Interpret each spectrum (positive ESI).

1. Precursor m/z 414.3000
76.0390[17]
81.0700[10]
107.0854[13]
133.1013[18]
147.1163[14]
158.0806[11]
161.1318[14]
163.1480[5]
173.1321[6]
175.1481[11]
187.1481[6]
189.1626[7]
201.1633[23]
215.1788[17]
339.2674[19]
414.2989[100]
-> The ion is C26H40NO3+. Likely class: Steroids and steroid derivatives. May be an in-source fragment. Estimated probability 1.00. RT = 9.3 min.
Peaks: m/z 76.0390 C2H6NO2+ | m/z 81.0700 C6H9+ | m/z 107.0854 C8H11+ | m/z 133.1013 C10H13+ | m/z 147.1163 C11H15+ | m/z 158.0806 C7H12NO3+ | m/z 161.1318 C12H17+ | m/z 163.1480 C12H19+ | m/z 173.1321 C13H17+ | m/z 175.1481 C13H19+ | m/z 187.1481 C14H19+ | m/z 201.1633 C15H21+ | m/z 215.1788 C16H23+ (loss of C10H17NO3) | m/z 339.2674 C24H35O+ (loss of C2H5NO2) | m/z 414.2989 C26H40NO3+ (precursor)

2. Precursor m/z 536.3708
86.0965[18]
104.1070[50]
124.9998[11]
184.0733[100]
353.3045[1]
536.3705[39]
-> [M+H]+ of LPC 19:1, C27H54NO7P (rule-based lipid annotation). RT = 12.6 min.
Peaks: m/z 86.0965 C5H12N+ | m/z 104.1070 C5H14NO+ | m/z 124.9998 C2H6O4P+ | m/z 184.0733 C5H15NO4P+ | m/z 536.3705 C27H55NO7P+ (precursor)

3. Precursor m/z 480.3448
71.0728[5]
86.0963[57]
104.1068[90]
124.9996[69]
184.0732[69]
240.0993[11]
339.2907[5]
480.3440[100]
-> C24H51NO6P+; most likely C24H50NO6P as [M+H]+. No structure assigned. Likely class: Glycerophospholipids. Estimated probability 0.96. RT = 12.1 min.
Peaks: m/z 86.0963 C5H12N+ | m/z 104.1068 C5H14NO+ | m/z 124.9996 C2H6O4P+ | m/z 184.0732 C5H15NO4P+ | m/z 240.0993 C8H19NO5P+ | m/z 339.2907 C21H39O3+ (loss of C3H12NO3P) | m/z 480.3440 C24H51NO6P+ (precursor)

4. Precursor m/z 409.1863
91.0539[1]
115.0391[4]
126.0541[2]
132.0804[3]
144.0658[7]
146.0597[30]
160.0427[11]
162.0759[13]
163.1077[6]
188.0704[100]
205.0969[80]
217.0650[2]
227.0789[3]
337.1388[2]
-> The ion is C22H25N4O4+. Estimated probability 0.99. RT = 1.1 min.
Peaks: m/z 144.0658 C6H10NO3+ | m/z 146.0597 C9H8NO+ | m/z 162.0759 C6H12NO4+ | m/z 163.1077 C6H15N2O3+ | m/z 188.0704 C11H10NO2+ | m/z 205.0969 C11H13N2O2+

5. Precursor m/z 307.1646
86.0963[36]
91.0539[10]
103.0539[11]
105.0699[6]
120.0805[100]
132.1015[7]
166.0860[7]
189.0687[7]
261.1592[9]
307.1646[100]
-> C16H23N2O4+; most likely C16H22N2O4 as [M+H]+. No structure assigned. Likely class: Carboxylic acids and derivatives. Estimated probability 0.90. RT = 5.5 min.
Peaks: m/z 86.0963 C5H12N+ | m/z 91.0539 C7H7+ | m/z 103.0539 C8H7+ | m/z 105.0699 C8H9+ | m/z 120.0805 C8H10N+ (loss of C8H13NO4) | m/z 132.1015 C6H14NO2+ (loss of C10H9NO2) | m/z 166.0860 C9H12NO2+ (loss of C7H11NO2) | m/z 261.1592 C15H21N2O2+ (loss of CH2O2) | m/z 307.1646 C16H23N2O4+ (precursor)

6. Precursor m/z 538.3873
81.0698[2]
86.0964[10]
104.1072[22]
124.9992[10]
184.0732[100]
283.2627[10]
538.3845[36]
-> Fragments are those of a lysophosphatidylcholine. Mass fits LPC 19:0, C27H56NO7P, as [M+H]+. Branching and the place of the chain on the backbone are not determined. RT = 13.5 min.
Peaks: m/z 86.0964 C5H12N+ | m/z 104.1072 C5H14NO+ | m/z 124.9992 C2H6O4P+ | m/z 184.0732 C5H15NO4P+ | m/z 283.2627 C18H35O2+ | m/z 538.3845 C27H57NO7P+ (precursor)

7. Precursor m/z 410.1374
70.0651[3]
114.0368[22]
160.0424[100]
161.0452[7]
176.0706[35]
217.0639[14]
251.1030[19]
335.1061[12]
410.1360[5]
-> C18H24N3O6S+; most likely C18H23N3O6S as [M+H]+. No structure assigned. Estimated probability 0.94. RT = 5.1 min.
Peaks: m/z 114.0368 C5H8NS+ | m/z 160.0424 C6H10NO2S+ | m/z 176.0706 C10H10NO2+ | m/z 251.1030 C12H15N2O4+ (loss of C6H9NO2S) | m/z 335.1061 C16H19N2O4S+ (loss of C2H5NO2) | m/z 410.1360 C18H24N3O6S+ (precursor)
Possible structures for C18H23N3O6S [M+H]+ (probability): CC1(C)SC(C(NC(=O)Cc2ccccc2)C(=O)NCC(=O)O)NC1C(=O)O (in silico): 22% | other: 78%

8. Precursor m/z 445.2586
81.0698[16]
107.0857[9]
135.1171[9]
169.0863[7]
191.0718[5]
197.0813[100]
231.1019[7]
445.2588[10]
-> Ion formula probably C26H37O6+. Estimated probability 0.87. RT = 13.1 min.
Peaks: m/z 81.0698 C6H9+ | m/z 107.0857 C8H11+ | m/z 135.1171 C10H15+ | m/z 169.0863 C9H13O3+ | m/z 197.0813 C10H13O4+ | m/z 231.1019 C14H15O3+ | m/z 445.2588 C26H37O6+ (precursor)

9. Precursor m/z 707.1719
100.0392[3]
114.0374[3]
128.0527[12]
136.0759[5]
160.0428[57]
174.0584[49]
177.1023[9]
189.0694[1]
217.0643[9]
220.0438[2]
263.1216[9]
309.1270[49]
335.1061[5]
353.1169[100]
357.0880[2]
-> Best formula C24H39N2O18PS as [M+H]+; not identified further. RT = 5.0 min.
Peaks: m/z 128.0527 C6H10NS+ | m/z 136.0759 C8H10NO+ | m/z 160.0428 C6H10NO2S+ | m/z 174.0584 C7H12NO2S+ | m/z 177.1023 C10H13N2O+ | m/z 263.1216 C14H19N2OS+

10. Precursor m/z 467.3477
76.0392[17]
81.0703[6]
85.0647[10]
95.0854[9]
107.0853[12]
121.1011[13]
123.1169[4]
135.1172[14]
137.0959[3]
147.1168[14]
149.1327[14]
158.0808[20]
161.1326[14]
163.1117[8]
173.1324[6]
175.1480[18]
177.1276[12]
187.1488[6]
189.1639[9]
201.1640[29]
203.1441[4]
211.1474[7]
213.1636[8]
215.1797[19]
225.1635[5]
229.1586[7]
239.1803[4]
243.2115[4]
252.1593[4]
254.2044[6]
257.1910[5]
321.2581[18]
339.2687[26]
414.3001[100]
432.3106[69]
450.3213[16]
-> Glycoursodeoxycholic acid, CC(CCC(=O)NCC(=O)O)C1CCC2C3C(O)CC4CC(O)CCC4(C)C3CCC12C or a close isomer (C26H43NO5, [M+NH4]+). Estimated probability 0.95. RT = 9.3 min.
Peaks: m/z 76.0392 C2H6NO2+ | m/z 81.0703 C6H9+ | m/z 85.0647 C5H9O+ | m/z 95.0854 C7H11+ | m/z 107.0853 C8H11+ | m/z 121.1011 C9H13+ | m/z 135.1172 C10H15+ | m/z 147.1168 C11H15+ | m/z 149.1327 C11H17+ | m/z 158.0808 C7H12NO3+ | m/z 161.1326 C12H17+ | m/z 163.1117 C11H15O+ | m/z 173.1324 C13H17+ | m/z 175.1480 C13H19+ | m/z 177.1276 C12H17O+ | m/z 187.1488 C14H19+ | m/z 189.1639 C14H21+ | m/z 201.1640 C15H21+ | m/z 211.1474 C16H19+ | m/z 213.1636 C16H21+ | m/z 215.1797 C16H23+ | m/z 225.1635 C17H21+ | m/z 229.1586 C16H21O+ | m/z 239.1803 C18H23+ | m/z 243.2115 C18H27+ | m/z 252.1593 C14H22NO3+ | m/z 321.2581 C24H33+ (loss of C2H14N2O5) | m/z 339.2687 C24H35O+ (loss of C2H12N2O4) | m/z 414.3001 C26H40NO3+ (loss of 2 H2O + NH3) | m/z 432.3106 C26H42NO4+ (loss of H2O + NH3) | m/z 450.3213 C26H44NO5+ (loss of NH3)
Possible structures for C26H43NO5 [M+NH4]+ (probability): Glycoursodeoxycholic acid, CC(CCC(=O)NCC(=O)O)C1CCC2C3C(O)CC4CC(O)CCC4(C)C3CCC12C: 29% | glycodeoxycholic acid, CC(CCC(=O)NCC(=O)O)C1CCC2C3CCC4CC(O)CCC4(C)C3CC(O)C12C: 12% | Glycohyodeoxycholic acid, CC(CCC(=O)NCC(=O)O)C1CCC2C3CC(O)C4CC(O)CCC4(C)C3CCC12C: 6% | other: 53%

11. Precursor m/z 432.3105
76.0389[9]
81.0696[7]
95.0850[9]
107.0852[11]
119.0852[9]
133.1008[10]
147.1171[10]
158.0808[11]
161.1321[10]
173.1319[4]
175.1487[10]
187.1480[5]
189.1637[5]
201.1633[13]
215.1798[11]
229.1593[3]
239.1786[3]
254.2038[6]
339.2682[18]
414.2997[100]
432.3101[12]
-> The ion is C26H42NO4+. May be an in-source fragment. Estimated probability 1.00. RT = 9.3 min.
Peaks: m/z 76.0389 C2H6NO2+ | m/z 81.0696 C6H9+ | m/z 95.0850 C7H11+ | m/z 107.0852 C8H11+ | m/z 119.0852 C9H11+ | m/z 133.1008 C10H13+ | m/z 147.1171 C11H15+ | m/z 158.0808 C7H12NO3+ | m/z 161.1321 C12H17+ | m/z 175.1487 C13H19+ | m/z 187.1480 C14H19+ | m/z 189.1637 C14H21+ | m/z 201.1633 C15H21+ | m/z 215.1798 C16H23+ | m/z 339.2682 C24H35O+ (loss of C2H7NO3) | m/z 414.2997 C26H40NO3+ (loss of H2O) | m/z 432.3101 C26H42NO4+ (precursor)

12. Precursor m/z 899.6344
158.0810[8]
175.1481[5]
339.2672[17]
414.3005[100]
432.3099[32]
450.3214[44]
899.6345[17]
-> The ion is C52H87N2O10+. Likely class: Steroids and steroid derivatives. Estimated probability 1.00. RT = 9.3 min.
Peaks: m/z 158.0810 C7H12NO3+ | m/z 175.1481 C13H19+ | m/z 339.2672 C24H35O+ | m/z 414.3005 C26H40NO3+ | m/z 432.3099 C26H42NO4+ | m/z 450.3214 C26H44NO5+ | m/z 899.6345 C52H87N2O10+ (precursor)

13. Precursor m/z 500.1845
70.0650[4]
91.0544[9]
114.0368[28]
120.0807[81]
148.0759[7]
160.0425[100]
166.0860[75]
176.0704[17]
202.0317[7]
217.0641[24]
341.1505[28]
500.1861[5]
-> C25H30N3O6S+; most likely C25H29N3O6S as [M+H]+. No structure assigned. Estimated probability 0.98. RT = 7.4 min.
Peaks: m/z 70.0650 C4H8N+ | m/z 91.0544 C7H7+ | m/z 114.0368 C5H8NS+ | m/z 120.0807 C8H10N+ | m/z 148.0759 C9H10NO+ | m/z 160.0425 C6H10NO2S+ | m/z 166.0860 C9H12NO2+ | m/z 176.0704 C10H10NO2+ | m/z 202.0317 C11H8NOS+ | m/z 341.1505 C19H21N2O4+ (loss of C6H9NO2S) | m/z 500.1861 C25H30N3O6S+ (precursor)
Possible structures for C25H29N3O6S [M+H]+ (probability): CC1(C)SC(C(NC(=O)Cc2ccccc2)C(=O)NC(Cc2ccccc2)C(=O)O)NC1C(=O)O (in silico): 23% | other: 77%

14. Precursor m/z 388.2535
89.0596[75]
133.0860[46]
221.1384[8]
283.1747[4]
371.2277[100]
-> Best structure, with high confidence: Octaethylene glycol, OCCOCCOCCOCCOCCOCCOCCOCCO (C16H34O9, [M+NH4]+). Likely class: Organooxygen compounds. Estimated probability 0.92. RT = 3.9 min.
Peaks: m/z 89.0596 C4H9O2+ (piece *CCOCCO) | m/z 133.0860 C6H13O3+ (piece *CCOCCOCCO) | m/z 283.1747 C12H27O7+ (piece *OCCOCCOCCOCCOCCOCCO) | m/z 371.2277 C16H35O9+ (loss of NH3)
Possible structures for C16H34O9 [M+NH4]+ (probability): Octaethylene glycol, OCCOCCOCCOCCOCCOCCOCCOCCO: 92% | other: 8%

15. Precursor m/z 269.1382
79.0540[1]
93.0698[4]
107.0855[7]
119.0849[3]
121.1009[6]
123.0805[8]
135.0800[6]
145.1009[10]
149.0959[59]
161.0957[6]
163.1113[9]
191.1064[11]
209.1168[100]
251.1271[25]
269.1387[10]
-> The ion is C14H21O5+. Estimated probability 1.00. RT = 7.7 min.
Peaks: m/z 107.0855 C8H11+ (loss of C6H10O5) | m/z 121.1009 C9H13+ (loss of C5H8O5) | m/z 123.0805 C8H11O+ (loss of C6H10O4) | m/z 135.0800 C9H11O+ (loss of C5H10O4) | m/z 145.1009 C11H13+ (loss of C3H8O5) | m/z 149.0959 C10H13O+ (loss of C4H8O4) | m/z 161.0957 C11H13O+ (loss of C3H8O4) | m/z 163.1113 C11H15O+ (loss of C3H6O4) | m/z 191.1064 C12H15O2+ (loss of C2H6O3) | m/z 209.1168 C12H17O3+ (loss of C2H4O2) | m/z 251.1271 C14H19O4+ (loss of H2O) | m/z 269.1387 C14H21O5+ (precursor)

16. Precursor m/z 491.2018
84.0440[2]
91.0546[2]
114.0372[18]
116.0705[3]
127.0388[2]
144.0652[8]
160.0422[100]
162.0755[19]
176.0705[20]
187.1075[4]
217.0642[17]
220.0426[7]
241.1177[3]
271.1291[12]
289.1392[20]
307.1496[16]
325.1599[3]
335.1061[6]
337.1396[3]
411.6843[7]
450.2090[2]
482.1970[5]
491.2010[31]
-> Unknown. RT = 2.0 min

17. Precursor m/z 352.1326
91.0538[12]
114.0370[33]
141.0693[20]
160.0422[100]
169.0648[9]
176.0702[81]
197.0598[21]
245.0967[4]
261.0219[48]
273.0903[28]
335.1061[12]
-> The ion is C16H22N3O4S+. Likely class: Peptidomimetics. Estimated probability 1.00. RT = 6.1 min.
Peaks: m/z 91.0538 C7H7+ | m/z 114.0370 C5H8NS+ | m/z 141.0693 C11H9+ | m/z 160.0422 C6H10NO2S+ (loss of C10H12N2O2) | m/z 176.0702 C10H10NO2+ (loss of C6H12N2O2S) | m/z 273.0903 C11H17N2O4S+ (loss of C5H5N) | m/z 335.1061 C16H19N2O4S+ (loss of NH3)

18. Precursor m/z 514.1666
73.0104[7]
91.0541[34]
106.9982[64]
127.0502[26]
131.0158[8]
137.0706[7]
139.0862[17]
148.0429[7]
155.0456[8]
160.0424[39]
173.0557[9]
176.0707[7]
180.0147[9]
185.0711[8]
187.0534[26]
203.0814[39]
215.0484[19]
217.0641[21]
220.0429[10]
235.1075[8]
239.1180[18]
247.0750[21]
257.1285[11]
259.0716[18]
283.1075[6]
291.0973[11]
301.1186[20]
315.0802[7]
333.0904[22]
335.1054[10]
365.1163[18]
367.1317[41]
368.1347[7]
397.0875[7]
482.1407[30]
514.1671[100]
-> C22H32N3O7S2+; most likely C22H31N3O7S2 as [M+H]+. No structure assigned. Estimated probability 0.92. RT = 5.4 min.
Peaks: m/z 73.0104 C3H5S+ | m/z 91.0541 C7H7+ | m/z 127.0502 C5H7N2O2+ | m/z 131.0158 C5H7O2S+ | m/z 137.0706 C7H9N2O+ | m/z 139.0862 C7H11N2O+ | m/z 148.0429 C5H10NO2S+ | m/z 155.0456 C6H7N2O3+ | m/z 160.0424 C6H10NO2S+ | m/z 173.0557 C6H9N2O4+ | m/z 176.0707 C10H10NO2+ | m/z 185.0711 C11H9N2O+ | m/z 203.0814 C11H11N2O2+ | m/z 220.0429 C11H10NO2S+ | m/z 235.1075 C12H15N2O3+ | m/z 239.1180 C15H15N2O+ | m/z 257.1285 C15H17N2O2+ | m/z 259.0716 C13H11N2O4+ | m/z 283.1075 C16H15N2O3+ | m/z 301.1186 C16H17N2O4+ | m/z 315.0802 C16H15N2O3S+ (loss of C6H17NO4S) | m/z 333.0904 C16H17N2O4S+ (loss of C6H15NO3S) | m/z 335.1054 C16H19N2O4S+ (loss of C6H13NO3S) | m/z 365.1163 C17H21N2O5S+ (loss of C5H11NO2S) | m/z 367.1317 C17H23N2O5S+ (loss of C5H9NO2S) | m/z 397.0875 C17H21N2O5S2+ (loss of C5H11NO2) | m/z 482.1407 C21H28N3O6S2+ (loss of CH4O) | m/z 514.1671 C22H32N3O7S2+ (precursor)

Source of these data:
Source: Mus musculus
Acquired on: impact II
Preparation in this study: Extracts of adherent cells and conditioned media analysed by LC-MS/MS on a Bruker impact II qTOF.
This injection: strain: RAW264.7; time: 0 h post exposure; material: conditioned medium; treatment: exposed to B. thailandensis; dose: MOI 20
Dataset: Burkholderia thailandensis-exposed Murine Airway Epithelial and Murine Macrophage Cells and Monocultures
